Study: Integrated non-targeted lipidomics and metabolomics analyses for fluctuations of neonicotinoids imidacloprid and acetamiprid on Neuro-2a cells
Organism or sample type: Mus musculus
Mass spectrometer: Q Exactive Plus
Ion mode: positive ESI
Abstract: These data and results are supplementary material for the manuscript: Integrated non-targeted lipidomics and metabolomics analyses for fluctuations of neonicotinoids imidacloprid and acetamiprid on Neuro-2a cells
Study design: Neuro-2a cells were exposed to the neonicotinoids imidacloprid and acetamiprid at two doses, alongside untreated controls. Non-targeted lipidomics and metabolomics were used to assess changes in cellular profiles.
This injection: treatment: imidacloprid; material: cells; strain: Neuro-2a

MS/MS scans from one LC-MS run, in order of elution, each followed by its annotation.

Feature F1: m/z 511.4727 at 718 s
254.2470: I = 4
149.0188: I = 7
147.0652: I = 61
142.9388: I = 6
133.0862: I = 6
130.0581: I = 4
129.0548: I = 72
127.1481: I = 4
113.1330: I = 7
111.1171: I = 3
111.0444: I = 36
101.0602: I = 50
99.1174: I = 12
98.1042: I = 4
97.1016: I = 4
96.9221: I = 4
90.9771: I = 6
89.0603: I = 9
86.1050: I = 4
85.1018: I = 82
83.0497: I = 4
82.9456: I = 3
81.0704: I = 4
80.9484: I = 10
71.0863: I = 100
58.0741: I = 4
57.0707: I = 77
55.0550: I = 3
Ion formula C32H63O4+; adduct and structure open. Likely class: Fatty Acyls. (p = 0.98).
Fragment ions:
  57.0707: C4H9+
  71.0863: C5H11+
  83.0497: C5H7O+
  85.1018: C6H13+
  99.1174: C7H15+
  101.0602: C5H9O2+
  111.0444: C6H7O2+
  113.1330: C8H17+
  129.0548: C6H9O3+
  147.0652: C6H11O4+

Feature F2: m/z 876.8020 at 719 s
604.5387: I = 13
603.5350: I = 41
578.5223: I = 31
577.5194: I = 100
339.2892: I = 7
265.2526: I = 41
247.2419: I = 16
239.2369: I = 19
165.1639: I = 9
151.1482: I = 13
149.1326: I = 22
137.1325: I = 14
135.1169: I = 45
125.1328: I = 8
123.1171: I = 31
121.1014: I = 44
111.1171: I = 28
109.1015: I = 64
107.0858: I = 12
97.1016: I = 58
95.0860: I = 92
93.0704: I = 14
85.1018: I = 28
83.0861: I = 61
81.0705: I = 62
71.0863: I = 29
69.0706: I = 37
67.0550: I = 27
Lipid: TG 52:2 (C55H102O6, [M+NH4]+).
Fragment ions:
  67.0550: C5H7+
  69.0706: C5H9+
  71.0863: C5H11+
  81.0705: C6H9+
  83.0861: C6H11+
  85.1018: C6H13+
  93.0704: C7H9+
  95.0860: C7H11+
  97.1016: C7H13+
  107.0858: C8H11+
  109.1015: C8H13+
  111.1171: C8H15+
  121.1014: C9H13+
  125.1328: C9H17+
  135.1169: C10H15+
  137.1325: C10H17+
  149.1326: C11H17+
  151.1482: C11H19+
  165.1639: C12H21+
  239.2369: C16H31O+
  247.2419: C18H31+
  265.2526: C18H33O+
  339.2892: C21H39O3+
  577.5194: C37H69O4+
  603.5350: C39H71O4+

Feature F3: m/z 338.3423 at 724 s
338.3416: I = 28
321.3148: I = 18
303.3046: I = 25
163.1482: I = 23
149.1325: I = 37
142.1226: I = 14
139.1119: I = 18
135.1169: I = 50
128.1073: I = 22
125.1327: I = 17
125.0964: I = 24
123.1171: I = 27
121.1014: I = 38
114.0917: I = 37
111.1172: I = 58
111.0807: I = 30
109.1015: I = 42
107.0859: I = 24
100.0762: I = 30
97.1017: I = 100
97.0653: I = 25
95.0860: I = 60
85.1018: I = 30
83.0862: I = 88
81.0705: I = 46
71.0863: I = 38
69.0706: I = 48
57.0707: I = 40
Ion formula C22H44NO+; adduct and structure open. Likely class: Fatty Acyls. (p = 0.96).
Fragment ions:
  57.0707: C4H9+
  69.0706: C5H9+
  71.0863: C5H11+
  81.0705: C6H9+
  83.0862: C6H11+
  85.1018: C6H13+
  95.0860: C7H11+
  97.0653: C6H9O+
  97.1017: C7H13+
  100.0762: C5H10NO+
  107.0859: C8H11+
  109.1015: C8H13+
  111.0807: C7H11O+
  111.1172: C8H15+
  114.0917: C6H12NO+
  121.1014: C9H13+
  125.0964: C8H13O+
  125.1327: C9H17+
  128.1073: C7H14NO+
  135.1169: C10H15+
  139.1119: C9H15O+
  142.1226: C8H16NO+
  149.1325: C11H17+
  163.1482: C12H19+
  303.3046: C22H39+
  321.3148: C22H41O+
  338.3416: C22H44NO+ (precursor)

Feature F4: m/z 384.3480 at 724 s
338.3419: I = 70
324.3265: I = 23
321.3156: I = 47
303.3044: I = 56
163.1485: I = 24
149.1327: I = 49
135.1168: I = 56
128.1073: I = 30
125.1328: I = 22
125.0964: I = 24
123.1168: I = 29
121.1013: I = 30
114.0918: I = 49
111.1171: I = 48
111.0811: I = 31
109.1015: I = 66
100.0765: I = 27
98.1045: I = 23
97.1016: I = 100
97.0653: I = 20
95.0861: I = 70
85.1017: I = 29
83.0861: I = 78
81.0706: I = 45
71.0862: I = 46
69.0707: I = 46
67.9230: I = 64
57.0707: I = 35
Ion C23H46NO3+, likely [M+H]+ of C23H45NO3; structure open. (p = 0.94).
Fragment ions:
  57.0707: C4H9+
  69.0707: C5H9+
  71.0862: C5H11+
  81.0706: C6H9+
  83.0861: C6H11+
  85.1017: C6H13+
  95.0861: C7H11+
  97.0653: C6H9O+
  97.1016: C7H13+
  100.0765: C5H10NO+
  109.1015: C8H13+
  111.0811: C7H11O+
  111.1171: C8H15+
  114.0918: C6H12NO+
  121.1013: C9H13+
  125.0964: C8H13O+
  125.1328: C9H17+
  128.1073: C7H14NO+
  135.1168: C10H15+
  149.1327: C11H17+
  163.1485: C12H19+
  303.3044: C22H39+
  321.3156: C22H41O+
  324.3265: C21H42NO+
  338.3419: C22H44NO+
Structure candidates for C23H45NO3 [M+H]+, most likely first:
  23-amino-23-oxotricosanoic acid, NC(=O)CCCCCCCCCCCCCCCCCCCCCC(=O)O 0.14
  not listed 0.86

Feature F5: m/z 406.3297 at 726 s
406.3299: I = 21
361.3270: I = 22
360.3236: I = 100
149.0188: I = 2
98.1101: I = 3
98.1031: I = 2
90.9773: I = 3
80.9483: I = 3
Ion formula C23H45NNaO3+; adduct and structure open. Another ion of the same compound would help confirm this. (p = 0.95).
Fragment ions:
  360.3236: C22H43NNaO+
  406.3299: C23H45NNaO3+ (precursor)

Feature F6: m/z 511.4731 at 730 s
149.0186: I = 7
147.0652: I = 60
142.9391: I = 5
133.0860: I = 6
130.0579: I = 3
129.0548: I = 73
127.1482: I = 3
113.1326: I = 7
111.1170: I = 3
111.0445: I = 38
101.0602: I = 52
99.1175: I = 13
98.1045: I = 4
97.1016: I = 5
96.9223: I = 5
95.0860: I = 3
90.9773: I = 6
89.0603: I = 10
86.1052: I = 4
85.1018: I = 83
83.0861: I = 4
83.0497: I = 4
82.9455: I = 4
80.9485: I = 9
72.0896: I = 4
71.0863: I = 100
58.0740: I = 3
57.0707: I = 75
Ion formula C32H63O4+; adduct and structure open. Likely class: Fatty Acyls. (p = 0.98).
Fragment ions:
  57.0707: C4H9+
  71.0863: C5H11+
  85.1018: C6H13+
  97.1016: C7H13+
  99.1175: C7H15+
  101.0602: C5H9O2+
  111.0445: C6H7O2+
  113.1326: C8H17+
  129.0548: C6H9O3+
  147.0652: C6H11O4+

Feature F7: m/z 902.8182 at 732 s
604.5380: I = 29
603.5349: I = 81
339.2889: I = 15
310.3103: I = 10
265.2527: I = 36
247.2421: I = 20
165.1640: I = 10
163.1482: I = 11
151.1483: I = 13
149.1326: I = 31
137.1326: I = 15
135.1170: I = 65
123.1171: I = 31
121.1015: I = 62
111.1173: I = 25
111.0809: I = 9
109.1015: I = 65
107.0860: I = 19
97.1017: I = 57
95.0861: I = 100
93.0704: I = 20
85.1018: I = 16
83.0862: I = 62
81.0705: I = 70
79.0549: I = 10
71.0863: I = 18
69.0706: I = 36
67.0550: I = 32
Lipid: TG 54:3 (C57H104O6, [M+NH4]+).
Fragment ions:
  67.0550: C5H7+
  69.0706: C5H9+
  71.0863: C5H11+
  79.0549: C6H7+
  81.0705: C6H9+
  83.0862: C6H11+
  85.1018: C6H13+
  93.0704: C7H9+
  95.0861: C7H11+
  97.1017: C7H13+
  107.0860: C8H11+
  109.1015: C8H13+
  111.0809: C7H11O+
  111.1173: C8H15+
  121.1015: C9H13+
  135.1170: C10H15+
  137.1326: C10H17+
  149.1326: C11H17+
  151.1483: C11H19+
  163.1482: C12H19+
  165.1640: C12H21+
  247.2421: C18H31+
  265.2527: C18H33O+
  310.3103: C20H40NO+
  339.2889: C21H39O3+
  603.5349: C39H71O4+

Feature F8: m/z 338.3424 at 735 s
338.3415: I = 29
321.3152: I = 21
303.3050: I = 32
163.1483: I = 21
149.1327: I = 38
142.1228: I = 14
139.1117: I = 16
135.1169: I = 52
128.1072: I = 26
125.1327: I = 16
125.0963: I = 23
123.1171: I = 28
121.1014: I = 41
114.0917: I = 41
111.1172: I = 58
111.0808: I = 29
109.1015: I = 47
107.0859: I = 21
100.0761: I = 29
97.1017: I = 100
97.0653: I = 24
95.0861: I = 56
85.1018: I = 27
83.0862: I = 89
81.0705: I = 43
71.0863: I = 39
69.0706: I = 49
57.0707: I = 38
Ion formula C22H44NO+; adduct and structure open. Likely class: Fatty Acyls. (p = 0.96).
Fragment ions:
  57.0707: C4H9+
  69.0706: C5H9+
  71.0863: C5H11+
  81.0705: C6H9+
  83.0862: C6H11+
  85.1018: C6H13+
  95.0861: C7H11+
  97.0653: C6H9O+
  97.1017: C7H13+
  100.0761: C5H10NO+
  107.0859: C8H11+
  109.1015: C8H13+
  111.0808: C7H11O+
  111.1172: C8H15+
  114.0917: C6H12NO+
  121.1014: C9H13+
  125.0963: C8H13O+
  125.1327: C9H17+
  128.1072: C7H14NO+
  135.1169: C10H15+
  139.1117: C9H15O+
  142.1228: C8H16NO+
  149.1327: C11H17+
  163.1483: C12H19+
  303.3050: C22H39+
  321.3152: C22H41O+
  338.3415: C22H44NO+ (precursor)

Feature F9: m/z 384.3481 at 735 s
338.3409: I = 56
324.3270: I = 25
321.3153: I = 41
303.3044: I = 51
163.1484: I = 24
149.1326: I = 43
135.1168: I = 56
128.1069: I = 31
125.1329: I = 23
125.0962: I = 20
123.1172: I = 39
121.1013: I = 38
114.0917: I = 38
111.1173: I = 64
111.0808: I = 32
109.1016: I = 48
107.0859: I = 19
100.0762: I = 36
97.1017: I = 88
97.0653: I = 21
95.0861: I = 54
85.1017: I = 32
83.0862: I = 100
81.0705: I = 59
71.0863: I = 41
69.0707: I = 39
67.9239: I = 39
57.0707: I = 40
Ion formula C23H46NO3+; adduct and structure open. (p = 0.99).
Fragment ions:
  57.0707: C4H9+
  69.0707: C5H9+
  71.0863: C5H11+
  81.0705: C6H9+
  83.0862: C6H11+
  85.1017: C6H13+
  95.0861: C7H11+
  97.0653: C6H9O+
  97.1017: C7H13+
  100.0762: C5H10NO+
  107.0859: C8H11+
  109.1016: C8H13+
  111.0808: C7H11O+
  111.1173: C8H15+
  114.0917: C6H12NO+
  121.1013: C9H13+
  125.0962: C8H13O+
  125.1329: C9H17+
  128.1069: C7H14NO+
  135.1168: C10H15+
  149.1326: C11H17+
  163.1484: C12H19+
  303.3044: C22H39+
  321.3153: C22H41O+
  324.3270: C21H42NO+

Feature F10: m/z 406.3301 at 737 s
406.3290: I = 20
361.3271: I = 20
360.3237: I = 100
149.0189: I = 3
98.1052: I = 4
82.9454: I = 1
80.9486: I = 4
Ion formula C23H45NNaO3+; adduct and structure open. Another ion of the same compound would help confirm this. (p = 0.97).
Fragment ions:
  360.3237: C22H43NNaO+
  406.3290: C23H45NNaO3+ (precursor)

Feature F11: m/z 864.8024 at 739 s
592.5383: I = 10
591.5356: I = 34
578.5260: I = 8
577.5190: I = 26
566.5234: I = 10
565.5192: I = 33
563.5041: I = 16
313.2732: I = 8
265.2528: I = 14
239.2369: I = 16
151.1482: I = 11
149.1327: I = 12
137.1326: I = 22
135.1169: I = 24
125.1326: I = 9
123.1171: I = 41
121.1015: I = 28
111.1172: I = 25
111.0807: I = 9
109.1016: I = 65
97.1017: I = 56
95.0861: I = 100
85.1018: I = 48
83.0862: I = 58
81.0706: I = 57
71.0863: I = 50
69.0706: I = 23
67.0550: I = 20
Lipid: TG 51:1 (C54H102O6, [M+NH4]+).
Fragment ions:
  67.0550: C5H7+
  69.0706: C5H9+
  71.0863: C5H11+
  81.0706: C6H9+
  83.0862: C6H11+
  85.1018: C6H13+
  95.0861: C7H11+
  97.1017: C7H13+
  109.1016: C8H13+
  111.0807: C7H11O+
  111.1172: C8H15+
  121.1015: C9H13+
  125.1326: C9H17+
  135.1169: C10H15+
  137.1326: C10H17+
  149.1327: C11H17+
  151.1482: C11H19+
  239.2369: C16H31O+
  265.2528: C18H33O+
  563.5041: C36H67O4+
  565.5192: C36H69O4+
  577.5190: C37H69O4+
  591.5356: C38H71O4+

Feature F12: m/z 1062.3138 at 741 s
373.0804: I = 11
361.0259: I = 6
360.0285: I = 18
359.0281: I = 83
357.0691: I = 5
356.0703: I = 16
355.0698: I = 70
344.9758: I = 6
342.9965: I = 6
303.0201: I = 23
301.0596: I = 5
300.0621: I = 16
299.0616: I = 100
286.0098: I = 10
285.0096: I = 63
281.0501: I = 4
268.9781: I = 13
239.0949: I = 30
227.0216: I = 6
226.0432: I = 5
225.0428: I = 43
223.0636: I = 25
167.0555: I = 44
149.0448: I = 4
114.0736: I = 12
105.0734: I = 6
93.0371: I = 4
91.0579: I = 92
No confident match or formula.

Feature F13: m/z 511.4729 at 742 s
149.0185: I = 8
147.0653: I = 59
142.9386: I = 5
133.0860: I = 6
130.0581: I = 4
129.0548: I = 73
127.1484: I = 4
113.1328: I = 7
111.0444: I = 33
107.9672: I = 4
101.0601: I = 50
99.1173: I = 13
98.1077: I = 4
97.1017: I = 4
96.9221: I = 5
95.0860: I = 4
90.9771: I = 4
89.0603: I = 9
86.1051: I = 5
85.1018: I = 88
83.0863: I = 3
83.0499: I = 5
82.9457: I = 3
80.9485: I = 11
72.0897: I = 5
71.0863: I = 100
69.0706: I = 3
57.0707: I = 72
Ion formula C32H63O4+; adduct and structure open. (p = 0.92).
Fragment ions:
  57.0707: C4H9+
  71.0863: C5H11+
  83.0499: C5H7O+
  85.1018: C6H13+
  95.0860: C7H11+
  99.1173: C7H15+
  101.0601: C5H9O2+
  111.0444: C6H7O2+
  113.1328: C8H17+
  129.0548: C6H9O3+
  147.0653: C6H11O4+

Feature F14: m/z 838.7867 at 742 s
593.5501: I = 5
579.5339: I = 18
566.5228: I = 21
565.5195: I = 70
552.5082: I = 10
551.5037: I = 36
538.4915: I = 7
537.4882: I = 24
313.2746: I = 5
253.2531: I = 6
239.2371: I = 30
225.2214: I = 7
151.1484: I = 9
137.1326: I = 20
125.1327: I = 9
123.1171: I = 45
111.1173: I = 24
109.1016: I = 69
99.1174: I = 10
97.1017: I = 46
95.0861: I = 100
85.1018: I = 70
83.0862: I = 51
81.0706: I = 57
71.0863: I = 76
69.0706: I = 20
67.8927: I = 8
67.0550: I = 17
Level 3: TG 49:0 | C52H100O6 | [M+NH4]+.
Fragment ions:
  67.0550: C5H7+
  69.0706: C5H9+
  71.0863: C5H11+
  81.0706: C6H9+
  83.0862: C6H11+
  85.1018: C6H13+
  95.0861: C7H11+
  97.1017: C7H13+
  99.1174: C7H15+
  109.1016: C8H13+
  111.1173: C8H15+
  125.1327: C9H17+
  137.1326: C10H17+
  151.1484: C11H19+
  225.2214: C15H29O+
  239.2371: C16H31O+
  253.2531: C17H33O+
  313.2746: C19H37O3+
  537.4882: C34H65O4+
  551.5037: C35H67O4+
  565.5195: C36H69O4+
  593.5501: C38H73O4+

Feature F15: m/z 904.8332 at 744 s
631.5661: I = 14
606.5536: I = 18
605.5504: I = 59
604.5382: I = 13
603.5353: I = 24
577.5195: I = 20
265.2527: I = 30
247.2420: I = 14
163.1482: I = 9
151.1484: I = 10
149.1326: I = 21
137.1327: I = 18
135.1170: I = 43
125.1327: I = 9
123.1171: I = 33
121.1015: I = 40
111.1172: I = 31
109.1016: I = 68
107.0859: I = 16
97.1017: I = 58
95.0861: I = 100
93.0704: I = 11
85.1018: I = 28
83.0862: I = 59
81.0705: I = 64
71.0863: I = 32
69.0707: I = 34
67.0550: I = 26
Level 3: TG 54:2 | C57H106O6 | [M+NH4]+.
Fragment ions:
  67.0550: C5H7+
  69.0707: C5H9+
  71.0863: C5H11+
  81.0705: C6H9+
  83.0862: C6H11+
  85.1018: C6H13+
  93.0704: C7H9+
  95.0861: C7H11+
  97.1017: C7H13+
  107.0859: C8H11+
  109.1016: C8H13+
  111.1172: C8H15+
  121.1015: C9H13+
  125.1327: C9H17+
  135.1170: C10H15+
  137.1327: C10H17+
  149.1326: C11H17+
  151.1484: C11H19+
  163.1482: C12H19+
  247.2420: C18H31+
  265.2527: C18H33O+
  577.5195: C37H69O4+
  603.5353: C39H71O4+
  605.5504: C39H73O4+
  631.5661: C41H75O4+

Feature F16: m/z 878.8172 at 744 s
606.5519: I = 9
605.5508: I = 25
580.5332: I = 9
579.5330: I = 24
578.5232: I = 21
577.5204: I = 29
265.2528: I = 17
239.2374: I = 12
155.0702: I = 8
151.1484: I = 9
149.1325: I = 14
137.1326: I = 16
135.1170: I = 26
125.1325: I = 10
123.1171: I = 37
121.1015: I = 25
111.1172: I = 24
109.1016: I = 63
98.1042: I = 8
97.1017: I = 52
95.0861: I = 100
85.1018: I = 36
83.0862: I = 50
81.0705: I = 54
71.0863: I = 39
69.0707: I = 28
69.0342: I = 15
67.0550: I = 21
Lipid: TG 52:1 (C55H104O6, [M+NH4]+).
Fragment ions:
  67.0550: C5H7+
  69.0342: C4H5O+
  69.0707: C5H9+
  71.0863: C5H11+
  81.0705: C6H9+
  83.0862: C6H11+
  85.1018: C6H13+
  95.0861: C7H11+
  97.1017: C7H13+
  109.1016: C8H13+
  111.1172: C8H15+
  121.1015: C9H13+
  125.1325: C9H17+
  135.1170: C10H15+
  137.1326: C10H17+
  149.1325: C11H17+
  151.1484: C11H19+
  155.0702: C8H11O3+
  239.2374: C16H31O+
  265.2528: C18H33O+
  577.5204: C37H69O4+
  580.5332: C36H70NO4+
  605.5508: C39H73O4+

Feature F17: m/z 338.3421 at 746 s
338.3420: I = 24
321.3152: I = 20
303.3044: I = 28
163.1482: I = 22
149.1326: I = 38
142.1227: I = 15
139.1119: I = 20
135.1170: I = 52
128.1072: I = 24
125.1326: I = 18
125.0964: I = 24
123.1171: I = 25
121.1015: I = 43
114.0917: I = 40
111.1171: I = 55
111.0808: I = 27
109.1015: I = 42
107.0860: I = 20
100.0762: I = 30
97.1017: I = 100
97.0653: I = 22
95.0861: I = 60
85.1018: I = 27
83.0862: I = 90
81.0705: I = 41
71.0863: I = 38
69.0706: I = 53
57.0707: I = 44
Ion formula C22H44NO+; adduct and structure open. Likely class: Fatty Acyls. (p = 0.98).
Fragment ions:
  57.0707: C4H9+
  69.0706: C5H9+
  71.0863: C5H11+
  81.0705: C6H9+
  83.0862: C6H11+
  85.1018: C6H13+
  95.0861: C7H11+
  97.0653: C6H9O+
  97.1017: C7H13+
  100.0762: C5H10NO+
  107.0860: C8H11+
  109.1015: C8H13+
  111.0808: C7H11O+
  111.1171: C8H15+
  114.0917: C6H12NO+
  121.1015: C9H13+
  125.0964: C8H13O+
  125.1326: C9H17+
  128.1072: C7H14NO+
  135.1170: C10H15+
  139.1119: C9H15O+
  142.1227: C8H16NO+
  149.1326: C11H17+
  163.1482: C12H19+
  303.3044: C22H39+
  321.3152: C22H41O+
  338.3420: C22H44NO+ (precursor)

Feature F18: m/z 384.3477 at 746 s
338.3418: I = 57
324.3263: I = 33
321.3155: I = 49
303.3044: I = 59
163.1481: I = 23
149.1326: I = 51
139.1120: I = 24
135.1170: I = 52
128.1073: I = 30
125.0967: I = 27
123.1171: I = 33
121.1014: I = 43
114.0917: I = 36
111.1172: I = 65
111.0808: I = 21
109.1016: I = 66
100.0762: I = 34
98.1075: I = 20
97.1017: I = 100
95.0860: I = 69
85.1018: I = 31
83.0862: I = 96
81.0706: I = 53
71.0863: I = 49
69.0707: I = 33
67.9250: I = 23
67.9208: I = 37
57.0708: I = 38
Ion formula C23H46NO3+; adduct and structure open. (p = 0.99).
Fragment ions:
  57.0708: C4H9+
  69.0707: C5H9+
  71.0863: C5H11+
  81.0706: C6H9+
  83.0862: C6H11+
  85.1018: C6H13+
  95.0860: C7H11+
  97.1017: C7H13+
  100.0762: C5H10NO+
  109.1016: C8H13+
  111.0808: C7H11O+
  111.1172: C8H15+
  114.0917: C6H12NO+
  121.1014: C9H13+
  125.0967: C8H13O+
  128.1073: C7H14NO+
  135.1170: C10H15+
  139.1120: C9H15O+
  149.1326: C11H17+
  163.1481: C12H19+
  303.3044: C22H39+
  321.3155: C22H41O+
  324.3263: C21H42NO+
  338.3418: C22H44NO+

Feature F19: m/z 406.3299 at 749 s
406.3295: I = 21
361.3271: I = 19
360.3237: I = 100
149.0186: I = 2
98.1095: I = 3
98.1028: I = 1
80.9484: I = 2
Ion formula C23H45NNaO3+; adduct and structure open. Another ion of the same compound would help confirm this. (p = 0.97).
Fragment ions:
  360.3237: C22H43NNaO+
  406.3295: C23H45NNaO3+ (precursor)

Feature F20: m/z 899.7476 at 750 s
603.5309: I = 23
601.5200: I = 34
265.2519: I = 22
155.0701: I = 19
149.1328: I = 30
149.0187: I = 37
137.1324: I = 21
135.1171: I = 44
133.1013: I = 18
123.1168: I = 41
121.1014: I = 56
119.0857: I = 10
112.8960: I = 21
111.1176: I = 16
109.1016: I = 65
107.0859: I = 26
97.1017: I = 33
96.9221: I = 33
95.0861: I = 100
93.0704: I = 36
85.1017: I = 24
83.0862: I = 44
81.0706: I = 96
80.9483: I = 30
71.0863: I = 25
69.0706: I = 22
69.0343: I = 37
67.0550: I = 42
Tentative composition C55H104KO6+.
Fragment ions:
  67.0550: C5H7+
  69.0343: C4H5O+
  69.0706: C5H9+
  71.0863: C5H11+
  81.0706: C6H9+
  83.0862: C6H11+
  85.1017: C6H13+
  93.0704: C7H9+
  95.0861: C7H11+
  97.1017: C7H13+
  107.0859: C8H11+
  109.1016: C8H13+
  111.1176: C8H15+
  119.0857: C9H11+
  121.1014: C9H13+
  133.1013: C10H13+
  135.1171: C10H15+
  137.1324: C10H17+
  149.1328: C11H17+
  155.0701: C8H11O3+
  601.5200: C39H69O4+

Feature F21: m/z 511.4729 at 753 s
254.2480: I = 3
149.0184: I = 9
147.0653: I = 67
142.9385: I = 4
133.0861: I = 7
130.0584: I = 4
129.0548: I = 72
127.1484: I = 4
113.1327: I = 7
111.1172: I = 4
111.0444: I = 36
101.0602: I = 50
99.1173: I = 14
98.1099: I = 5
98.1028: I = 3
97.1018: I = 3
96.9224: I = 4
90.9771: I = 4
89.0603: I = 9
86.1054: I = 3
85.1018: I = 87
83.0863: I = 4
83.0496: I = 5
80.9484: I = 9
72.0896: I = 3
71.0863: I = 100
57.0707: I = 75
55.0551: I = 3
Ion formula C32H63O4+; adduct and structure open. (p = 0.98).
Fragment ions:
  57.0707: C4H9+
  71.0863: C5H11+
  83.0496: C5H7O+
  85.1018: C6H13+
  99.1173: C7H15+
  101.0602: C5H9O2+
  111.0444: C6H7O2+
  113.1327: C8H17+
  127.1484: C9H19+
  129.0548: C6H9O3+
  147.0653: C6H11O4+

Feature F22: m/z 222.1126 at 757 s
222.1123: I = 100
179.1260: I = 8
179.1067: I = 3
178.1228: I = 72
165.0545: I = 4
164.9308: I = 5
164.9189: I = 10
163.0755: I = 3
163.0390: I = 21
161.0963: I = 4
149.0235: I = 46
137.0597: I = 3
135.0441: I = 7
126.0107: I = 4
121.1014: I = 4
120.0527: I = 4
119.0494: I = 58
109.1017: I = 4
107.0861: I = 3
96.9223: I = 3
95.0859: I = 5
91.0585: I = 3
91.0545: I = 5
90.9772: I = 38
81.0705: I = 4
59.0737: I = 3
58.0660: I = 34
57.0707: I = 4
Ion formula C12H16NO3+; adduct and structure open. (p = 1.00).
Fragment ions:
  57.0707: C4H9+
  58.0660: C3H8N+
  81.0705: C6H9+
  91.0545: C7H7+
  95.0859: C7H11+
  107.0861: C8H11+
  109.1017: C8H13+
  119.0494: C8H7O+
  121.1014: C9H13+
  135.0441: C8H7O2+
  137.0597: C8H9O2+
  149.0235: C8H5O3+
  161.0963: C11H13O+
  163.0390: C9H7O3+
  163.0755: C10H11O2+
  165.0545: C9H9O3+
  178.1228: C11H16NO+
  179.1067: C11H15O2+
  222.1123: C12H16NO3+ (precursor)
Structure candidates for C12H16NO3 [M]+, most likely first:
  C[N+](C)(C)CC(=O)c1ccc(C(=O)O)cc1 (in silico) 0.09
  C[N+](C)(C)C(C(=O)O)C(=O)c1ccccc1 (in silico) 0.07
  not listed 0.84
